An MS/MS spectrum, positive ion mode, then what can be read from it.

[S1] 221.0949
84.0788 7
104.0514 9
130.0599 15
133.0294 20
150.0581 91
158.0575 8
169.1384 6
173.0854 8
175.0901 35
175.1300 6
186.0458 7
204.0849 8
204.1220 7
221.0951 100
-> C8H17N2O3S+; most likely C8H16N2O3S as [M+H]+. No structure assigned. Confidence 0.92. Observed at 0.7 min.
Structure candidates for C8H16N2O3S [M+H]+, most likely first: Alanyl-methionine, CSCCC(NC(=O)C(C)N)C(=O)O, p=39%; 2-(3-aminopropanoylamino)-4-methylsulfanylbutanoic acid, CSCCC(NC(=O)CCN)C(=O)O, p=7%; other, p=54%
Peak formulas, by exact mass: 150.0581 C5H12NO2S+; 175.0901 C7H15N2OS+; 221.0951 C8H17N2O3S+ (precursor)

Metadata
Species: Mus musculus
Acquired on: maXis
Preparation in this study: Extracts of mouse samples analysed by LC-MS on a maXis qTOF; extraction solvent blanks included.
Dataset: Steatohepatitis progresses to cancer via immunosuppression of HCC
